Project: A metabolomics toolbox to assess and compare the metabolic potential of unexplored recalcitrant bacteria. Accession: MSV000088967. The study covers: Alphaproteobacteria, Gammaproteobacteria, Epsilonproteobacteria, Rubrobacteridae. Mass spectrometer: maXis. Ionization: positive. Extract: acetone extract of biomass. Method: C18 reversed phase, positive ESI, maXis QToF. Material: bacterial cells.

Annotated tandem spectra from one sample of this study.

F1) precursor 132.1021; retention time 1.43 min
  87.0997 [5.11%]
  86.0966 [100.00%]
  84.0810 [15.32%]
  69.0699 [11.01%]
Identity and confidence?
Ion C6H14NO2+, likely [M+H]+ of C6H13NO2; structure open. (p = 0.98).
Peak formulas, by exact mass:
69.0699 C5H9+
84.0810 C5H10N+
86.0966 C5H12N+
Structure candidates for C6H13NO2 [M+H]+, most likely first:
0.21 Leucine, CC(C)CC(N)C(=O)O
0.07 Isoleucine, CCC(C)C(N)C(=O)O
0.04 N-Methylvaline, CNC(C(=O)O)C(C)C
0.68 not listed

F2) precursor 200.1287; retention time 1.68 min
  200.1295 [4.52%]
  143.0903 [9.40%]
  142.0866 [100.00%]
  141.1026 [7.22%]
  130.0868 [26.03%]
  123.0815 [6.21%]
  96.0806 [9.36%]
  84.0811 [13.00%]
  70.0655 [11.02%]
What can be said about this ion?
Ion C10H18NO3+, likely [M+H]+ of C10H17NO3; structure open. (p = 0.93).
Peak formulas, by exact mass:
70.0655 C4H8N+
84.0811 C5H10N+
96.0806 C6H10N+
123.0815 C8H11O+
130.0868 C6H12NO2+
142.0866 C7H12NO2+
200.1295 precursor
Structure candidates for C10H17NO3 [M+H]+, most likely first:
0.18 CC(=O)CC(C)N1CCCC1C(=O)O
0.82 not listed

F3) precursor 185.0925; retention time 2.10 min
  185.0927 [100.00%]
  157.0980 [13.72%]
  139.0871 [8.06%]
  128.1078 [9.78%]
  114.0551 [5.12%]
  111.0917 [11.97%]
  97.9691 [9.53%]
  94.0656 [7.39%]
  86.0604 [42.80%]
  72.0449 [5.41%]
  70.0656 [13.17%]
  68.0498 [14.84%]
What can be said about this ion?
Ion C8H13N2O3+, likely [M+H]+ of C8H12N2O3; structure open. (p = 0.87).
Peak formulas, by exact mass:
68.0498 C4H6N+
70.0656 C4H8N+
72.0449 C3H6NO+
86.0604 C4H8NO+
94.0656 C6H8N+
111.0917 C6H11N2+
114.0551 C5H8NO2+
139.0871 C7H11N2O+
157.0980 C7H13N2O2+
185.0927 precursor
Structure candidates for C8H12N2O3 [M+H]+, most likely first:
0.47 S,R,R-cyclo(Ala, OHPro), CC1N=C(O)C2CC(O)CN2C1=O
0.08 CN1CC(=O)N2CC(O)CC2C1=O
0.03 CC1NC(=O)C2C(O)CCN2C1=O (in silico)
0.42 not listed

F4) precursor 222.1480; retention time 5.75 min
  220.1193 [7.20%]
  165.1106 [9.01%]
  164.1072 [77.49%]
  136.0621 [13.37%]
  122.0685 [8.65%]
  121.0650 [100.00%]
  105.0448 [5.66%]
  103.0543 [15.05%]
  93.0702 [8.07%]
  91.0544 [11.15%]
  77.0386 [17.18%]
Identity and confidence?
Composition C13H20NO2+; not identified further. (p = 1.00).
Peak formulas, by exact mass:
77.0386 C6H5+
91.0544 C7H7+
93.0702 C7H9+
103.0543 C8H7+
121.0650 C8H9O+
164.1072 C10H14NO+

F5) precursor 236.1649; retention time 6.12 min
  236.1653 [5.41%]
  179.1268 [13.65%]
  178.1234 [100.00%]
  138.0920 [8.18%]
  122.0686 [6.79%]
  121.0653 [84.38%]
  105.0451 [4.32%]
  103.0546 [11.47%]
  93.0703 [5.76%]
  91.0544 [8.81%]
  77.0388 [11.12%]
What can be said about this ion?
Ion C14H22NO2+, likely [M+H]+ of C14H21NO2; structure open. (p = 0.99).
Peak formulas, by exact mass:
77.0388 C6H5+
91.0544 C7H7+
93.0703 C7H9+
103.0546 C8H7+
121.0653 C8H9O+
138.0920 C8H12NO+
178.1234 C11H16NO+
236.1653 precursor

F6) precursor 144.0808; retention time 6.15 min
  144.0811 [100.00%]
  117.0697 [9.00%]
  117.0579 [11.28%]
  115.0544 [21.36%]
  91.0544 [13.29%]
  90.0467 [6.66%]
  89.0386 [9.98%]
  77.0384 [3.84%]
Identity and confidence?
Composition C10H10N+; not identified further. Likely class: Indoles and derivatives. (p = 1.00).
Peak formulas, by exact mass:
77.0384 C6H5+
89.0386 C7H5+
90.0467 C7H6+•
91.0544 C7H7+
115.0544 C9H7+
117.0579 C8H7N+•
117.0697 C9H9+
144.0811 precursor

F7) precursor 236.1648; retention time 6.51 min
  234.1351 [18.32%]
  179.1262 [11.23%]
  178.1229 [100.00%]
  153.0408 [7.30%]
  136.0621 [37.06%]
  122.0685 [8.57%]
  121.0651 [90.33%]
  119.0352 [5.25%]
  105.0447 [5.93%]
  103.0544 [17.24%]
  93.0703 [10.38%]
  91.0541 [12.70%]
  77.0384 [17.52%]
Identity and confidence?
Ion C14H22NO2+, likely [M+H]+ of C14H21NO2; structure open. (p = 0.97).
Peak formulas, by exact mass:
77.0384 C6H5+
91.0541 C7H7+
93.0703 C7H9+
103.0544 C8H7+
121.0651 C8H9O+
178.1229 C11H16NO+

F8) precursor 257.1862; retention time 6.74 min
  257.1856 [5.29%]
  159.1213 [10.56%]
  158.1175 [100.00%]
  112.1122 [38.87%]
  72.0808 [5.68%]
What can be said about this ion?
Ion C13H25N2O3+, likely [M+H]+ of C13H24N2O3; structure open. (p = 0.99).
Peak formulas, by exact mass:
72.0808 C4H10N+
112.1122 C7H14N+
158.1175 C8H16NO2+
257.1856 precursor

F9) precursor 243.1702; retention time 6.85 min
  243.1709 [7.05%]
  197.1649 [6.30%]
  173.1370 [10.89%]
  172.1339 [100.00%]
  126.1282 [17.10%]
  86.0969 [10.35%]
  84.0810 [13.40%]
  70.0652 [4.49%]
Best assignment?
Ion C12H23N2O3+, likely [M+H]+ of C12H22N2O3; structure open. Likely class: Carboxylic acids and derivatives. (p = 0.91).
Peak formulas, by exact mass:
70.0652 C4H8N+
84.0810 C5H10N+
86.0969 C5H12N+
126.1282 C8H16N+
172.1339 C9H18NO2+
197.1649 C11H21N2O+
243.1709 precursor

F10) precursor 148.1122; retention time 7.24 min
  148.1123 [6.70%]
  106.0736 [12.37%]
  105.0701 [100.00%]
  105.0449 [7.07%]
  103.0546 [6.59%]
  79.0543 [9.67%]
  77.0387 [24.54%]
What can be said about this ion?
Composition C10H14N+; not identified further. Possibly formed in the source. (p = 1.00).
Peak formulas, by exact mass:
77.0387 C6H5+
79.0543 C6H7+
103.0546 C8H7+
105.0701 C8H9+
148.1123 precursor

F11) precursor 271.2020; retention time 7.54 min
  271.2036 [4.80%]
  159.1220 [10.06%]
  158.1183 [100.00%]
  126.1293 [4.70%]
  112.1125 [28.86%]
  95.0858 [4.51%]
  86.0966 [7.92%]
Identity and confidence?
Ion C14H27N2O3+, likely [M+H]+ of C14H26N2O3; structure open. (p = 0.96).
Peak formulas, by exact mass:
86.0966 C5H12N+
95.0858 C7H11+
112.1125 C7H14N+
158.1183 C8H16NO2+
271.2036 precursor
Structure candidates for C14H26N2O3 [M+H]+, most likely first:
0.45 CC(C)CC(NC(C)C(=O)NC1CCCC1)C(=O)O
0.19 CC(C)CC(NC(C)C(=O)N1CCCCC1)C(=O)O
0.36 not listed

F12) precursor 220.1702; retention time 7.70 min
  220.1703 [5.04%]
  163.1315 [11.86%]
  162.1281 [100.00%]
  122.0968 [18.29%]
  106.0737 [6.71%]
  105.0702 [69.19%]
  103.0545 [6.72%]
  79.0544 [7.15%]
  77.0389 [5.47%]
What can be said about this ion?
Ion C14H22NO+, likely [M+H]+ of C14H21NO; structure open. Likely class: Benzene and substituted derivatives. (p = 0.99).
Peak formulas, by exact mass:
77.0389 C6H5+
79.0544 C6H7+
103.0545 C8H7+
105.0702 C8H9+
122.0968 C8H12N+
162.1281 C11H16N+
220.1703 precursor
Structure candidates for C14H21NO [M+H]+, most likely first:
0.22 CC(=O)CC(C)(C)NCCc1ccccc1 (in silico)
0.78 not listed
